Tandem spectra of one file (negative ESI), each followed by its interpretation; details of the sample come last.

{"Id": 1, "SelectedIonMz": 798.6053, "PrecursorCharge": "1-", "Energy": 25, "mz": [78.9579, 133.1372, 167.9784, 168.0432, 220.1914, 253.2172, 279.2327, 281.2497, 283.2634, 307.2658, 309.2798, 311.2951, 335.2976, 337.3127, 720.5068], "h": [334, 107, 111, 798, 118, 152, 592, 855, 308, 855, 195, 213, 999, 332, 121], "label": ["", "", "", "C4H11NO4P-", "", "C16H29O2-", "", "C18H33O2-", "", "C20H35O2-", "", "", "C22H39O2-", "C22H41O2-", ""]}
Interpretation: Ion C45H85NO8P-, likely [M-H]- of C45H86NO8P; structure open. Likely class: Glycerophospholipids. Eluted at 806 s.

{"Id": 2, "SelectedIonMz": 854.6761, "PrecursorCharge": "1-", "Energy": 25, "mz": [85.0289, 87.0078, 89.0236, 95.0129, 101.0236, 113.0238, 119.0345, 131.0348, 143.0350, 161.0459, 179.0558, 281.2496, 283.7155, 309.2809, 367.3621, 392.3927, 408.3932, 434.7373, 543.7360, 557.6840, 616.6061, 628.6151, 646.6174, 786.6627, 808.6708], "h": [48, 29, 596, 41, 508, 238, 375, 40, 75, 75, 151, 33, 30, 29, 42, 58, 32, 33, 30, 34, 37, 30, 999, 111, 888], "label": ["C4H5O2-", "", "", "", "", "C5H5O3-", "C4H7O4-", "", "C6H7O4-", "C6H9O5-", "C6H11O6-", "", "", "", "", "", "", "", "", "", "", "", "C42H80NO3-", "", "C48H90NO8- (CH2O2 lost)"]}
Interpretation: Ion formula C49H92NO10-; adduct and structure open. Eluted at 803 s.

{"Id": 3, "SelectedIonMz": 1289.8125, "PrecursorCharge": "1-", "Energy": 25, "mz": [89.0234, 101.0240, 112.9848, 179.0569, 301.9540, 331.8951, 446.1340, 483.1570, 620.7861, 747.0330, 780.5518, 1175.8217], "h": [195, 293, 652, 168, 255, 150, 211, 171, 173, 167, 163, 999], "label": ["", "C4H5O3-", "", "C6H11O6-", "", "", "C21H22N2O9-•", "", "", "", "C40H78NO13-", "C62H115N2O18-"]}
Interpretation: Ion formula C64H118N2NaO22-; adduct and structure open. This ion alone may not settle the call. Eluted at 807 s.

{"Id": 4, "SelectedIonMz": 845.6799, "PrecursorCharge": "1-", "Energy": 25, "mz": [78.9582, 168.0430, 281.2488, 785.6570], "h": [57, 200, 31, 999], "label": ["", "C4H11NO4P-", "", "C45H90N2O6P- (C2H4O2 lost)"]}
Interpretation: Fragments are those of a sphingomyelin. Mass fits SM 41:1;O2, C46H93N2O6P, as [M+HCOO]-. Eluted at 809 s.

{"Id": 5, "SelectedIonMz": 804.5800, "PrecursorCharge": "1-", "Energy": 25, "mz": [115.9204, 158.9753, 253.2170, 255.2337, 281.2496, 282.2545, 386.8211, 397.0986, 480.3116, 733.6461, 744.5570], "h": [45, 45, 31, 495, 999, 31, 26, 26, 45, 26, 348], "label": ["", "", "", "C16H31O2-", "C18H33O2-", "", "", "", "C23H47NO7P-", "", "C41H79NO8P- (C2H4O2 lost)"]}
Interpretation: [M+HCOO]- of PC 16:0_18:1, C42H82NO8P (rule-based lipid annotation). Eluted at 807 s.

{"Id": 6, "SelectedIonMz": 1180.7982, "PrecursorCharge": "1-", "Energy": 25, "mz": [83.0130, 85.0284, 87.0078, 89.0236, 95.0129, 97.0286, 99.0080, 101.0236, 113.0237, 119.0344, 125.0237, 131.0344, 143.0345, 149.0455, 161.0453, 174.9560, 179.0561, 221.0670, 242.9434, 245.0676, 263.0784, 281.0894, 392.3947, 648.6317, 810.6872, 972.7425, 1134.7930, 1135.7950], "h": [34, 61, 75, 750, 35, 75, 36, 712, 392, 305, 80, 83, 500, 39, 750, 53, 997, 524, 31, 62, 236, 36, 27, 248, 396, 119, 999, 40], "label": ["", "", "", "", "", "", "", "", "", "C4H7O4-", "", "C5H7O4-", "C6H7O4-", "", "C6H9O5-", "", "C6H11O6-", "C8H13O7-", "", "C10H13O7-", "C10H15O8-", "", "", "", "C48H92NO8-", "", "C60H112NO18- (CH2O2 lost)", ""]}
Interpretation: Ion formula C61H114NO20-; adduct and structure open. Likely class: Sphingolipids. Eluted at 804 s.

{"Id": 7, "SelectedIonMz": 664.5918, "PrecursorCharge": "1-", "Energy": 25, "mz": [364.3596, 408.3868, 420.3863, 576.4795, 618.5844], "h": [204, 238, 143, 120, 999], "label": ["C24H46NO-", "C26H50NO2-", "C27H50NO2-", "", "C40H76NO3- (CH2O2 lost)"]}
Interpretation: Ion formula C41H78NO5-; adduct and structure open. Eluted at 805 s.

{"Id": 8, "SelectedIonMz": 768.5942, "PrecursorCharge": "1-", "Energy": 25, "mz": [177.1941, 197.9215, 260.9732, 279.2344, 281.2507, 305.2501, 307.2663, 314.0470, 321.2812, 323.2978, 335.2969, 446.3088, 464.3131, 592.5695, 634.1646, 768.5939], "h": [48, 48, 38, 140, 70, 107, 95, 38, 999, 45, 560, 48, 75, 43, 52, 271], "label": ["", "", "", "C18H31O2-", "", "C20H33O2-", "", "", "C21H37O2-", "", "C22H39O2-", "", "", "C38H74NO3-", "", "C44H83NO7P- (precursor)"]}
Interpretation: Ion C44H83NO7P-, likely [M-H]- of C44H84NO7P; structure open. Likely class: Glycerophospholipids. Eluted at 804 s.

{"Id": 9, "SelectedIonMz": 690.6070, "PrecursorCharge": "1-", "Energy": 25, "mz": [235.2070, 241.1827, 249.7841, 261.2239, 275.1702, 347.3348, 364.3615, 365.3459, 388.3593, 390.3764, 406.3699, 612.5738, 614.5915, 644.6006], "h": [65, 22, 25, 76, 26, 51, 78, 40, 38, 217, 50, 35, 71, 999], "label": ["C16H27O-", "", "", "C18H29O-", "", "", "", "", "", "C26H48NO-", "C26H48NO2-", "", "C41H76NO2- (C2H4O3 lost)", "C42H78NO3- (CH2O2 lost)"]}
Interpretation: Ion formula C43H80NO5-; adduct and structure open. Eluted at 805 s.

{"Id": 10, "SelectedIonMz": 780.5955, "PrecursorCharge": "1-", "Energy": 25, "mz": [301.8990, 305.2498, 333.2820, 474.3376, 492.3492, 583.9959, 780.5964], "h": [48, 999, 95, 42, 74, 25, 184], "label": ["", "C20H33O2-", "", "C25H49NO5P-", "", "", "C45H83NO7P- (precursor)"]}
Interpretation: Ion formula C45H83NO7P-; adduct and structure open. Likely class: Glycerophospholipids. Eluted at 802 s.

{"Id": 11, "SelectedIonMz": 808.6700, "PrecursorCharge": "1-", "Energy": 25, "mz": [85.0283, 89.0236, 101.0238, 113.0238, 119.0344, 143.0350, 161.0456, 179.0556, 261.2210, 301.9025, 331.2640, 350.4106, 367.3590, 392.3893, 645.7175, 646.6166, 808.6691], "h": [81, 826, 571, 419, 577, 102, 93, 110, 71, 110, 71, 68, 129, 134, 68, 999, 389], "label": ["", "", "C4H5O3-", "C5H5O3-", "C4H7O4-", "C6H7O4-", "C6H9O5-", "", "", "", "", "", "C24H47O2-", "", "", "C42H80NO3-", "C48H90NO8- (precursor)"]}
Interpretation: Lipid HexCer 42:2;O2 (C48H91NO8, [M-H]-); chains and positions are not fixed. Eluted at 806 s.

{"Id": 12, "SelectedIonMz": 833.6794, "PrecursorCharge": "1-", "Energy": 25, "mz": [78.9584, 168.0427, 170.0974, 255.2328, 261.1507, 281.2498, 282.2516, 283.2667, 284.2689, 301.9541, 773.6590], "h": [66, 217, 28, 25, 24, 157, 124, 54, 25, 55, 999], "label": ["O3P-", "C4H11NO4P-", "", "", "", "C18H33O2-", "", "", "", "", ""]}
Interpretation: SM 40:0;O2, C45H93N2O6P, [M+HCOO]-; sphingomyelin by its class-specific fragments. Eluted at 802 s.

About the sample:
Source: Homo sapiens
Mass spectrometer: ABI Sciex 6600 TripleTOF
Genotype: circLARP2 knockout
Strain: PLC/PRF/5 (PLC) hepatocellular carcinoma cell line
Material: Cultured cells
Sample: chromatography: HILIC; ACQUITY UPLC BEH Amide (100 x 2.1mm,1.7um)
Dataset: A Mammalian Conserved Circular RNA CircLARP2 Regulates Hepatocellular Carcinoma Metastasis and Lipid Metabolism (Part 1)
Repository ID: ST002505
